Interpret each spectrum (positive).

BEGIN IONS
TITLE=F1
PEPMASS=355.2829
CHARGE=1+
355.2830 100 precursor
95.0856 16 C7H11+
97.1013 15 C7H13+
83.0858 15 C6H11+
69.0702 14 C5H9+
81.0701 14 C6H9+
321.2788 14
109.1012 12 C8H13+
57.0704 12 C4H9+
121.1013 11
91.0578 8
111.1168 8
135.1169 8 C10H15+
107.0857 7 C8H11+
71.0859 7 C5H11+
67.0546 7 C5H7+
123.1167 7 C9H15+
93.0700 7 C7H9+
END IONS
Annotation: [M+H]+ of C21H38O4. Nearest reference: MG 18:2; the fit is partial. It comes off at 336 s.

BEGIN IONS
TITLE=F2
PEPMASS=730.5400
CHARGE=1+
184.0734 100 C5H15NO4P+
87.0442 27 C4H7O2+
86.0966 10 C5H12N+
59.0497 7 C3H7O+
125.0002 4 C2H6O4P+
73.0286 4 C3H5O2+
81.0702 3
71.0859 3
57.0704 3
95.0857 2
END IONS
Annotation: [M+H]+ of PC 32:2, C40H76NO8P (rule-based lipid annotation). It comes off at 451 s.

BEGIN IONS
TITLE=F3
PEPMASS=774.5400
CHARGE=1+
184.0734 100 C5H15NO4P+
73.0287 10 C3H5O2+
86.0966 10 C5H12N+
385.2742 10 C25H37O3+
185.0771 6
81.0701 5 C6H9+
89.0598 4
67.0547 4 C5H7+
124.9998 4 C2H6O4P+
390.2769 4
95.0856 4
79.0545 4
93.0700 4
57.0704 3
105.0701 3
91.0543 3
71.0859 2
119.0856 2
END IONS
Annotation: Composition C45H77NO7P+; not identified further. Estimated probability 0.98. It comes off at 337 s.

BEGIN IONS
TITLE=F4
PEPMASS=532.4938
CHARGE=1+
103.0754 100 C5H11O2+
59.0496 27 C3H7O+
87.0442 14 C4H7O2+
119.0702 5 C5H11O3+
71.0859 5 C5H11+
89.0598 4
85.1013 4 C6H13+
107.0704 4
57.0704 4
END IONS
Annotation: Formula only (level 4): C31H62O5, [M+NH4]+. It comes off at 362 s.

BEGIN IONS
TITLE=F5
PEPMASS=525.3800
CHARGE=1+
127.1118 100 C8H15O+
125.0961 89
107.0856 78 C8H11+
109.1013 76 C8H13+
143.1067 68 C8H15O2+
95.0856 68 C7H11+
155.1067 63 C9H15O2+
133.1012 57
163.1118 57 C11H15O+
93.0699 56 C7H9+
81.0701 54 C6H9+
121.1012 52
153.0911 51 C9H13O2+
123.0805 47
135.1169 46 C10H15+
71.0495 44 C4H7O+
221.1536 44 C14H21O2+
193.1585 43 C13H21O+
END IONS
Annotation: C30H53O7+; most likely C30H52O7 as [M+H]+. No structure assigned. Estimated probability 0.91. It comes off at 290 s.

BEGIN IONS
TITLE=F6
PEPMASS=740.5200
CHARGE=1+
599.5031 100 C39H67O4+
313.2731 95 C19H37O3+
95.0856 93 C7H11+
81.0701 80 C6H9+
184.0735 62 C5H15NO4P+
57.0704 53 C4H9+
71.0859 48 C5H11+
67.0546 48 C5H7+
109.1013 44 C8H13+
93.0699 42 C7H9+
91.0543 41 C7H7+
119.0855 39 C9H11+
133.1013 34
79.0545 33 C6H7+
107.0855 32 C8H11+
83.0857 31 C6H11+
85.1013 30 C6H13+
105.0699 30 C8H9+
END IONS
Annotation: Composition C41H75NO8P+; not identified further. Class: Glycerophospholipids. Estimated probability 1.00. It comes off at 334 s.

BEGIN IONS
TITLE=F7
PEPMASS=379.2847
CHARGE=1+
125.0962 100
121.1013 69
107.0857 67 C8H11+
95.0856 63 C7H11+
149.1327 55 C11H17+
109.1013 51 C8H13+
69.0703 46 C5H9+
85.0650 44 C5H9O+
93.0700 43 C7H9+
127.1119 38 C8H15O+
81.0701 34 C6H9+
209.1175 34
343.2495 34
135.1169 32 C10H15+
201.1486 30
57.0704 30 C4H9+
133.1013 30
189.1276 29 C13H17O+
END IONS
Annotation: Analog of Sterebin A (CC(=O)C=CC1C(C)(O)C(O)C(O)C2C(C)(C)CCCC21C); mass difference +68.0626, +C5H8. That gives C23H38O4 ([M+H]+). The scaffold is a hypothesis. It comes off at 297 s.

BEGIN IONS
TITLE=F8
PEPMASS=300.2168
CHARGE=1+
127.1119 100 C8H15O+
155.1069 78 C9H15O2+
265.1800 52 C16H25O3+ (H2O + NH3 lost)
247.1695 31 C16H23O2+ (2 H2O + NH3 lost)
71.0495 21 C4H7O+
95.0856 15 C7H11+
179.1069 14
93.0700 13 C7H9+
151.1119 12 C10H15O+
123.1170 12 C9H15+
107.0857 12 C8H11+
81.0702 11 C6H9+
133.1013 11
135.1170 11 C10H15+
105.0701 10 C8H9+
149.0962 10 C10H13O+
161.0963 10 C11H13O+
109.1015 9 C8H13+
END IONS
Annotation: C16H30NO4+; most likely C16H26O4 as [M+NH4]+. No structure assigned. Estimated probability 0.98. It comes off at 217 s.

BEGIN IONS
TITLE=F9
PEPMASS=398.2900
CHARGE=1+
209.1175 100 C12H17O3+
363.2538 19 C22H35O4+ (H2O + NH3 lost)
109.1014 13 C8H13+
345.2428 9 C22H33O3+ (2 H2O + NH3 lost)
125.0599 8 C7H9O2+
121.1012 8
81.0702 7 C6H9+
95.0857 7 C7H11+
125.0962 7
107.0856 7 C8H11+
149.1329 7 C11H17+
163.1120 6 C11H15O+
197.1174 6 C11H17O3+
191.1068 6 C12H15O2+
135.1169 5 C10H15+
93.0700 5 C7H9+
67.0547 5 C5H7+
123.0805 5
END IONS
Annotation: C22H40NO5+; most likely C22H36O5 as [M+NH4]+. No structure assigned. Estimated probability 0.95. It comes off at 305 s.

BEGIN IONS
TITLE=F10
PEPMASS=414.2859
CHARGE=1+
209.1175 100 C12H17O3+
379.2485 51 C22H35O5+ (H2O + NH3 lost)
183.1382 42 C11H19O2+
197.1173 14 C11H17O3+
361.2379 12 C22H33O4+ (2 H2O + NH3 lost)
293.1745 10
71.0495 9 C4H7O+
125.0598 7 C7H9O2+
93.0700 6 C7H9+
99.0442 6 C5H7O2+
73.0651 6 C4H9O+
121.1012 6
127.1118 6 C8H15O+
165.1275 6 C11H17O+
125.0962 6
155.1068 6 C9H15O2+
107.0855 5 C8H11+
191.1069 5 C12H15O2+
END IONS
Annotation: C22H40NO6+; most likely C22H36O6 as [M+NH4]+. No structure assigned. Estimated probability 0.93. It comes off at 256 s.

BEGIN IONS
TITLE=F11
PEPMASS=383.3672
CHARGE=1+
383.3681 100 precursor
147.1169 79 C11H15+
161.1326 66 C12H17+
95.0856 63 C7H11+
135.1169 60 C10H15+
109.1013 58 C8H13+
81.0701 53 C6H9+
175.1482 32 C13H19+
97.1013 31 C7H13+
149.1325 29 C11H17+
83.0857 29 C6H11+
121.1013 27
123.1169 27 C9H15+
57.0704 25 C4H9+
71.0859 23 C5H11+
107.0856 22 C8H11+
93.0700 21 C7H9+
133.1012 20
END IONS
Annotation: Composition C28H47+; not identified further. Estimated probability 1.00. It comes off at 337 s.
Possible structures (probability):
Campesterol, CC(C)C(C)CCC(C)C1CCC2C3CC=C4CC(O)CCC4(C)C3CCC12C as [M+H-H2O]+ 0.26
6alpha-hydroxycampestanol, CC(C)C(C)CCC(C)C1CCC2C3CC(O)C4CC(O)CCC4(C)C3CCC12C as [M+H-2H2O]+ 0.04
something else 0.70

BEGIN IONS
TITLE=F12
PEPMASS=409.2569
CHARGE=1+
409.2579 100 precursor
107.0858 18 C8H11+
95.0856 15 C7H11+
125.0962 13
99.0442 12 C5H7O2+
123.0806 11
81.0702 10 C6H9+
109.0651 10 C7H9O+
167.1071 10 C10H15O2+
93.0701 9 C7H9+
127.1118 8 C8H15O+
121.1014 8
109.1014 8 C8H13+
135.0806 8 C9H11O+
149.0963 8 C10H13O+
133.1013 7
95.0494 7 C6H7O+
119.0857 7 C9H11+
END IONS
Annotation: Composition C21H38NaO6+; not identified further. This ion alone may not settle the call. Estimated probability 0.91. It comes off at 278 s.

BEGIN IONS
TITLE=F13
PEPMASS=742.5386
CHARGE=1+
601.5195 100 C39H69O4+
184.0734 91 C5H15NO4P+
95.0856 56 C7H11+
81.0701 56 C6H9+
67.0546 38 C5H7+
69.0703 29 C5H9+
109.1012 26 C8H13+
83.0857 25 C6H11+
121.1012 21
93.0700 18 C7H9+
97.1012 17 C7H13+
135.1168 17 C10H15+
86.0966 17 C5H12N+
123.1168 14 C9H15+
602.5223 14
107.0856 13 C8H11+
79.0545 12 C6H7+
55.0548 12 C4H7+
END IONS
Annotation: Composition C41H77NO8P+; not identified further. Estimated probability 1.00. It comes off at 461 s.

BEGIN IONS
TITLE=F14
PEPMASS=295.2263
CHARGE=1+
177.1640 100
121.1013 77
95.0856 62 C7H11+
125.0962 59
107.0856 52 C8H11+
69.0703 51 C5H9+
123.0806 48
149.1328 42 C11H17+
135.1169 40 C10H15+
81.0701 40 C6H9+
93.0700 38 C7H9+
109.1013 36 C8H13+
99.0442 33
171.1382 31
277.2161 29 C18H29O2+ (H2O lost)
85.0650 22 C5H9O+
139.1118 20 C9H15O+
201.1639 20
END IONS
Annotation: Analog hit: FA 18:3;O2 | [M+H-H2O]+ | delta +2.0157 | +H2. That gives C18H31O3+. The scaffold is a hypothesis. It comes off at 266 s.

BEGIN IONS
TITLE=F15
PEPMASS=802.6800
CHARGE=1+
60.0449 100 C2H6NO+
622.6153 80 C40H80NO3+
282.2787 73 C18H36NO+
264.2687 60 C18H34N+
300.2898 41 C18H38NO2+
640.6260 34 C40H82NO4+
184.0728 28 C9H12O4+•
81.0702 21 C6H9+
95.0857 20 C7H11+
340.3589 17 C22H46NO+
318.3005 15 C18H40NO3+
604.6046 15 C40H78NO2+
135.1172 9 C10H15+
69.0703 9 C5H9+
85.1012 9 C6H13+
109.1015 9 C8H13+
93.0699 9 C7H9+
57.0704 8 C4H9+
END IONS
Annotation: C46H92NO9+; most likely C46H91NO9 as [M+H]+. No structure assigned. Estimated probability 0.95. It comes off at 428 s.

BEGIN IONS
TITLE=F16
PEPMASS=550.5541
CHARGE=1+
74.0967 100 C4H12N+
550.5539 47 precursor
100.0757 18 C5H10NO+
95.0857 14 C7H11+
71.0859 14 C5H11+
81.0701 13 C6H9+
57.0704 12 C4H9+
85.1012 9 C6H13+
109.1014 9 C8H13+
83.0858 9 C6H11+
298.3459 8 C20H44N+
239.2370 5 C16H31O+
123.1169 4 C9H15+
97.1014 4 C7H13+
69.0702 4 C5H9+
67.0546 4 C5H7+
72.0448 4
93.0701 4
END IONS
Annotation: Composition C36H72NO2+; not identified further. Estimated probability 0.96. It comes off at 374 s.

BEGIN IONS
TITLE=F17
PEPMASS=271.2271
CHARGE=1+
95.0857 100 C7H11+
113.0962 94 C7H13O+
85.1014 84 C6H13+
81.0702 82 C6H9+
69.0703 79 C5H9+
97.1013 73 C7H13+
271.2272 71 precursor
109.1014 69 C8H13+
57.0705 68 C4H9+
83.0858 64 C6H11+
217.1956 60 C16H25+ (3 H2O lost)
71.0859 58 C5H11+
99.0806 47 C6H11O+
123.1170 42 C9H15+
121.1013 40
111.1170 38
67.0547 35 C5H7+
133.1013 33
END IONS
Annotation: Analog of FA 18:1;O2; mass difference -44.0262, -C2H4O. That gives C16H30O3 ([M+H]+). The formula is firmer than the structure. It comes off at 314 s.

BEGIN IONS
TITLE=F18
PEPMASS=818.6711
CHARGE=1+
282.2788 100 C18H36NO+
638.6102 93 C40H80NO4+
60.0449 90 C2H6NO+
264.2689 46 C18H34N+
300.2896 43 C18H38NO2+
95.0856 25 C7H11+
59.0498 24 C3H7O+
184.0737 23 C9H12O4+•
73.0289 23 C3H5O2+
81.0703 22 C6H9+
93.0701 20 C7H9+
620.5949 19 C40H78NO3+
57.0705 18 C4H9+
87.0443 11 C4H7O2+
109.1011 10 C8H13+
121.1012 10
656.6229 9 C40H82NO5+
135.1169 8 C10H15+
END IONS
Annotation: C46H92NO10+; most likely C46H91NO10 as [M+H]+. No structure assigned. Estimated probability 0.94. It comes off at 410 s.

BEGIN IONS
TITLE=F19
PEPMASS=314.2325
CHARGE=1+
125.0599 100 C7H9O2+
279.1954 90 C17H27O3+ (H2O + NH3 lost)
183.1018 77 C10H15O3+
195.1017 61
69.0703 54 C5H9+
95.0856 50 C7H11+
165.0912 49 C10H13O2+
111.1169 37 C8H15+
81.0701 36 C6H9+
121.1012 35
149.1326 32 C11H17+
93.0701 31 C7H9+
261.1850 29 C17H25O2+ (2 H2O + NH3 lost)
135.1169 27 C10H15+
109.1013 27 C8H13+
107.0857 26 C8H11+
139.1118 25 C9H15O+
209.1173 21
END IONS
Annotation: C17H32NO4+; most likely C17H28O4 as [M+NH4]+. No structure assigned. Estimated probability 0.98. It comes off at 269 s.

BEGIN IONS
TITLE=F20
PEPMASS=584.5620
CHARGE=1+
60.0449 100 C2H6NO+
264.2683 67 C18H34N+
566.5517 58 C36H72NO3+ (H2O lost)
282.2786 58 C18H36NO+
300.2891 39 C18H38NO2+
265.2747 22
95.0855 19 C7H11+
284.2945 19 C18H38NO+
81.0701 16 C6H9+
318.3004 15 C18H40NO3+
149.0963 14 C10H13O+
167.1070 14 C10H15O2+
57.0705 14 C4H9+
252.2682 12 C17H34N+
109.1016 11 C8H13+
548.5390 11 C36H70NO2+ (2 H2O lost)
71.0858 11 C5H11+
293.1754 10
END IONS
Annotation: C36H74NO4+; most likely C36H73NO4 as [M+H]+. No structure assigned. Estimated probability 0.98. It comes off at 373 s.

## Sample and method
Species: Homo sapiens
MS platform: Q Exactive
Sample: method: C18 positive ESI, Q Exactive; clinical group: healthy; extract: ethanol-water (9:1); material: arm skin
Project: Amerindians UrbanizationGradient
